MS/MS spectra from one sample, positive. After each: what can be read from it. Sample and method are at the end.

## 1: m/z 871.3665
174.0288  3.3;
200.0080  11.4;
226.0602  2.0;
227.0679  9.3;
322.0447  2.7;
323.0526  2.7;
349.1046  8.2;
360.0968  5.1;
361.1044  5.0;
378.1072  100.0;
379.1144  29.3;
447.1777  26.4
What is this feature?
Main product ions: 361.1044 C20H18NaO5+, 349.1046 C19H18NaO5+, 227.0679 C12H12NaO3+. The ion is C50H56NaO12+. Observed at 51.2 min.
Ranked candidates for C25H28O6 [2M+Na]+: arugosin A (hydroxy-aldehyde form), CC(C)=CCOc1c(C)cc(O)c(C(=O)c2c(O)ccc(CC=C(C)C)c2O)c1C=O: 18%; arugosin A (lactol form), CC(C)=CCOc1c(C)cc(O)c2c1C(O)Oc1ccc(CC=C(C)C)c(O)c1C2=O: 7%; arugosin B, CC(C)=CCOc1c(C)cc(O)c2c1C(O)Oc1c(CC=C(C)C)ccc(O)c1C2=O: 5%; none of these: 70%

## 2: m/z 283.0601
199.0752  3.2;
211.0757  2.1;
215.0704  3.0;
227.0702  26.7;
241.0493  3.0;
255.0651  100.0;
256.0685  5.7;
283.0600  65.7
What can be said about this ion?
Assigned ions: 255.0651 C15H11O4+, 227.0702 C14H11O3+. The ion is C16H11O5+. Observed at 51.2 min.

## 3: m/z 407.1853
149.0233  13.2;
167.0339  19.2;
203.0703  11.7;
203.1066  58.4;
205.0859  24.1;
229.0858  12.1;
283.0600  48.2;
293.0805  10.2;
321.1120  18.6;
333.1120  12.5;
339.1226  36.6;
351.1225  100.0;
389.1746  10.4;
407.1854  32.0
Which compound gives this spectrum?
The ion is C25H27O5+. Observed at 51.2 min.

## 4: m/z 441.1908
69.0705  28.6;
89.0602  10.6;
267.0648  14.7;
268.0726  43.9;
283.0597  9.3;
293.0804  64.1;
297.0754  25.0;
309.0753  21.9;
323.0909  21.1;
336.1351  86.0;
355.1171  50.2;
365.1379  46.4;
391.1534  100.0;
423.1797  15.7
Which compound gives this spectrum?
Ion C25H29O7+, likely [M+H]+ of C25H28O7; structure open. Class: Benzopyrans. Observed at 51.2 min.

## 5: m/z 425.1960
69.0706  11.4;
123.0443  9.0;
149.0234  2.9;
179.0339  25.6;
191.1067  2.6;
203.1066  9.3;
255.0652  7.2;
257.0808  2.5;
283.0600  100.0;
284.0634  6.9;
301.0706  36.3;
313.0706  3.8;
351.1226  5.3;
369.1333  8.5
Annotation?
The ion is C25H29O6+. Observed at 51.3 min.

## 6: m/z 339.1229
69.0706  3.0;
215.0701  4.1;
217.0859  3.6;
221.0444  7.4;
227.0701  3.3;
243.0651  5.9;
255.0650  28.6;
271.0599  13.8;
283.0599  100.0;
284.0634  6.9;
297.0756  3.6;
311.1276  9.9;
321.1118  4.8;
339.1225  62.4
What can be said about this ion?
The ion is C20H19O5+. Observed at 51.3 min.

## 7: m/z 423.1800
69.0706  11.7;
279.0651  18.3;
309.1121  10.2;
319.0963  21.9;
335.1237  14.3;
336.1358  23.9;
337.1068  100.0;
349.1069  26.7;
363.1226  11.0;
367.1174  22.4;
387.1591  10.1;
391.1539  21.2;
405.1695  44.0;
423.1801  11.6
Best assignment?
Ion C25H27O6+, likely [M+H]+ of C25H26O6; structure open. Observed at 51.3 min.

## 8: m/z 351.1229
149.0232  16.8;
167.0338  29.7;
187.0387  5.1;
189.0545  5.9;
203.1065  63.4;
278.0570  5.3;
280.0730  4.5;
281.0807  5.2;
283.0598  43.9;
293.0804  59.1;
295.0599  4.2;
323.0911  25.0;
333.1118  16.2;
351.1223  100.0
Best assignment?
Main product ions: 293.0804 C18H13O4+, 283.0598 C16H11O5+, 203.1065 C13H15O2+. The ion is C21H19O5+. Observed at 51.3 min.

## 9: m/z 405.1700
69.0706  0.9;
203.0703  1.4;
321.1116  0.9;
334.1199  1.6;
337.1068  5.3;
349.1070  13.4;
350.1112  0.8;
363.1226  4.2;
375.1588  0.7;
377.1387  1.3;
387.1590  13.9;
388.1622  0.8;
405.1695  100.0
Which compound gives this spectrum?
The ion is C25H25O5+. Observed at 51.4 min.

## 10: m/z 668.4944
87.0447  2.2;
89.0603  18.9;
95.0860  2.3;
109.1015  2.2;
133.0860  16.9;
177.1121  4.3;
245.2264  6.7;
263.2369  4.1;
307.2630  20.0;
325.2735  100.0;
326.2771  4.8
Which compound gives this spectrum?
Ion C34H70NO11+, likely [M+NH4]+ of C34H66O11; structure open. Observed at 51.4 min.

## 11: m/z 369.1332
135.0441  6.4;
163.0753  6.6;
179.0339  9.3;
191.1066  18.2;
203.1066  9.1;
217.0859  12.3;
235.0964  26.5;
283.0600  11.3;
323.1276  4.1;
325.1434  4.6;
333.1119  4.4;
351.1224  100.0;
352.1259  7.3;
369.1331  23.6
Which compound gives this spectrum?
Ion C21H21O6+, likely [M+H]+ of C21H20O6; structure open. Observed at 51.4 min.

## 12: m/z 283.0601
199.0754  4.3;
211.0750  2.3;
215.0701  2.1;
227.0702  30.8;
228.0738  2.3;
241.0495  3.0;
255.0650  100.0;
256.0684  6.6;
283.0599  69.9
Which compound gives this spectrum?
The ion is C16H11O5+. Observed at 51.4 min.

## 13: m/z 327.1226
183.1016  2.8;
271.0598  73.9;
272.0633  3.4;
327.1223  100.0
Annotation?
The ion is C19H19O5+. Observed at 51.4 min.

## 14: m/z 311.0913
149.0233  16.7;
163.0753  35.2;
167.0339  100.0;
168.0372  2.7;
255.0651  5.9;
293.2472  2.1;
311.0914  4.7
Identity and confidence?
Formula only (level 4): ion C18H15O5+; adduct uncertain. Observed at 51.5 min.

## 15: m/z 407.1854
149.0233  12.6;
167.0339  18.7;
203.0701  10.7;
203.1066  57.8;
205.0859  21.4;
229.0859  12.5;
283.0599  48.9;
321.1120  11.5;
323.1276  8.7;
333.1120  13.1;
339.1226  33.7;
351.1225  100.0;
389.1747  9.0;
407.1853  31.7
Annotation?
Fragments: 351.1225 C21H19O5+, 203.1066 C13H15O2+. The ion is C25H27O5+. Observed at 51.5 min.

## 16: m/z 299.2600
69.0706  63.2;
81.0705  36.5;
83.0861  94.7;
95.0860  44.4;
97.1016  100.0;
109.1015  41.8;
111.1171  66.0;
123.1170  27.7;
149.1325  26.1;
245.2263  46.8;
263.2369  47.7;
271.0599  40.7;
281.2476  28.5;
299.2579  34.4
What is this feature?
Fragments: 111.1171 C8H15+, 97.1016 C7H13+, 83.0861 C6H11+, 69.0706 C5H9+. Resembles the [M+H]+ spectrum of FA 18:2 (m/z 281.2475); the precursor differs by +H2O. 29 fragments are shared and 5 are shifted. Ion formula C18H35O3+. Likely change: water added: a hydrated form, or a less dehydrated ion of the same compound. Treat the relationship as a lead only. Observed at 51.5 min.

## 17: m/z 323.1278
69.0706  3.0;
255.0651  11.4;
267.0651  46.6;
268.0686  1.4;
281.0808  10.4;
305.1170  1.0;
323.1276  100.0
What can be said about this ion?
Fragment formulas: 281.0808 C17H13O4+, 267.0651 C16H11O4+, 255.0651 C15H11O4+. Tentative composition C20H19O4+. Observed at 51.6 min.

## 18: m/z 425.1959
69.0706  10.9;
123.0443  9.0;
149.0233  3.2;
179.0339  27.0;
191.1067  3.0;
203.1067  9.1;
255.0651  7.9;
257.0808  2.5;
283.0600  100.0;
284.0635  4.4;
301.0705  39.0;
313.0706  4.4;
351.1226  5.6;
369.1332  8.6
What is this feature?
The ion is C25H29O6+. Observed at 51.6 min.

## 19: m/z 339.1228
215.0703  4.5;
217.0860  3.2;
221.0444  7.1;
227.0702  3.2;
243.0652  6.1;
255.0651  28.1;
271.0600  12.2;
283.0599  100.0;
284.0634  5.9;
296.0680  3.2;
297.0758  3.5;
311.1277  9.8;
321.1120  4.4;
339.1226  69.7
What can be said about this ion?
The ion is C20H19O5+. Observed at 51.6 min.

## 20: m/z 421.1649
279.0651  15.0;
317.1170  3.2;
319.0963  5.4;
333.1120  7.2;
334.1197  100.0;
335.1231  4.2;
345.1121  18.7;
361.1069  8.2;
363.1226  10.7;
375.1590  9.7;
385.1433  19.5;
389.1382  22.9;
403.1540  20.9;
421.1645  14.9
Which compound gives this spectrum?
Peaks explained: 403.1540 C25H23O5+, 389.1382 C24H21O5+, 385.1433 C25H21O4+, 363.1226 C22H19O5+, 345.1121 C22H17O4+, 279.0651 C17H11O4+. The ion is C25H25O6+. Observed at 51.6 min.

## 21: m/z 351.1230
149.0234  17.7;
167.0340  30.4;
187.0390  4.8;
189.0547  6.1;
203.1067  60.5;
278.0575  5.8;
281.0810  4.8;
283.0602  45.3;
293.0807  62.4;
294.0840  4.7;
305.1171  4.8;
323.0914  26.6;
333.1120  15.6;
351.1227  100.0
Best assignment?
The ion is C21H19O5+. Observed at 51.6 min.

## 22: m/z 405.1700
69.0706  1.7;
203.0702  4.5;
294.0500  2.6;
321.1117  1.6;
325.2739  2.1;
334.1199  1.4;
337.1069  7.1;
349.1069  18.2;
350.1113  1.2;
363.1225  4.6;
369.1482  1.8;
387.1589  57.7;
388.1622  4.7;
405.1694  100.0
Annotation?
Fragment formulas: 387.1589 C25H23O4+, 363.1225 C22H19O5+, 349.1069 C21H17O5+, 337.1069 C20H17O5+. The ion is C25H25O5+. Observed at 51.6 min.

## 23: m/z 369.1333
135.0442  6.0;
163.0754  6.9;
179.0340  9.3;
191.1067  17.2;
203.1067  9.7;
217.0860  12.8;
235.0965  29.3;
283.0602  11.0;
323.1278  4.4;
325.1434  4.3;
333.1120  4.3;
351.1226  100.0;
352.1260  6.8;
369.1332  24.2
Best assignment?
Fragment formulas: 351.1226 C21H19O5+, 283.0602 C16H11O5+, 235.0965 C13H15O4+, 217.0860 C13H13O3+, 203.1067 C13H15O2+, 191.1067 C12H15O2+. The ion is C21H21O6+. Observed at 51.7 min.

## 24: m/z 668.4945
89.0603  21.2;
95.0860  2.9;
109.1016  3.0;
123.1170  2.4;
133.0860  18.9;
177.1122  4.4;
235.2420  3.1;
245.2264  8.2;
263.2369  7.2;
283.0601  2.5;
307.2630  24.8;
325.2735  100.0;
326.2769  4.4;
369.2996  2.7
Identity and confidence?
Ion C34H70NO11+, likely [M+NH4]+ of C34H66O11; structure open. Observed at 51.7 min.

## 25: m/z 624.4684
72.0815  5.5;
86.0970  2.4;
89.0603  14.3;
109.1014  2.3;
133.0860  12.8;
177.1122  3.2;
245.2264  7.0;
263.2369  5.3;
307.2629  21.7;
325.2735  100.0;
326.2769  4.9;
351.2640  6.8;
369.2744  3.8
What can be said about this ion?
Ion C32H66NO10+, likely [M+NH4]+ of C32H62O10; structure open. Observed at 51.7 min.

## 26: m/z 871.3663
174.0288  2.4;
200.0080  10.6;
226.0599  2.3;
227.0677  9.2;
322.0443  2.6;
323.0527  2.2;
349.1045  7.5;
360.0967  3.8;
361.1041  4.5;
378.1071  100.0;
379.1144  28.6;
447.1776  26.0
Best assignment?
The ion is C50H56NaO12+. Observed at 51.7 min.
Ranked candidates for C25H28O6 [2M+Na]+: arugosin A (hydroxy-aldehyde form), CC(C)=CCOc1c(C)cc(O)c(C(=O)c2c(O)ccc(CC=C(C)C)c2O)c1C=O: 18%; arugosin A (lactol form), CC(C)=CCOc1c(C)cc(O)c2c1C(O)Oc1ccc(CC=C(C)C)c(O)c1C2=O: 7%; arugosin B, CC(C)=CCOc1c(C)cc(O)c2c1C(O)Oc1c(CC=C(C)C)ccc(O)c1C2=O: 5%; none of these: 70%

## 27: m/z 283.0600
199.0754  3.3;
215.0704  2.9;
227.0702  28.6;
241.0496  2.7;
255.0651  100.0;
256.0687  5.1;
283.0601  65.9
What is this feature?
The ion is C16H11O5+. Observed at 51.7 min.

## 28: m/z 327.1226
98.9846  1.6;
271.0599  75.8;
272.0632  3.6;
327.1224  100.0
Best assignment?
Ion C19H19O5+, likely [M+H]+ of C19H18O5; structure open. Observed at 51.7 min.

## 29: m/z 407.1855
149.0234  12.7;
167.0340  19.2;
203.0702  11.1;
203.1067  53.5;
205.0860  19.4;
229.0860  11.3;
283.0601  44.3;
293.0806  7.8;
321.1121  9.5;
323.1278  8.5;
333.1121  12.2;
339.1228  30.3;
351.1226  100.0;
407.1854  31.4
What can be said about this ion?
The ion is C25H27O5+. Observed at 51.7 min.

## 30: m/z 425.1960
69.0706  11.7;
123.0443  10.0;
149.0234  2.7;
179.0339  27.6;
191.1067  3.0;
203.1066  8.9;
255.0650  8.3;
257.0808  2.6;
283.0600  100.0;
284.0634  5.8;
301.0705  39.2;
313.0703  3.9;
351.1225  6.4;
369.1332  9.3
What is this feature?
Assigned ions: 369.1332 C21H21O6+, 301.0705 C16H13O6+, 283.0600 C16H11O5+, 179.0339 C9H7O4+, 123.0443 C7H7O2+, 69.0706 C5H9+. The ion is C25H29O6+. Observed at 51.8 min.

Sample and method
Organism or sample type: Aspergillus nidulans
Mass spectrometer: Q Exactive
Preparation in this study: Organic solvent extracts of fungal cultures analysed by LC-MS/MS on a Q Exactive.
This injection: strain: FGSC A4; genotype: wild type; extract: organic solvent extract
Study: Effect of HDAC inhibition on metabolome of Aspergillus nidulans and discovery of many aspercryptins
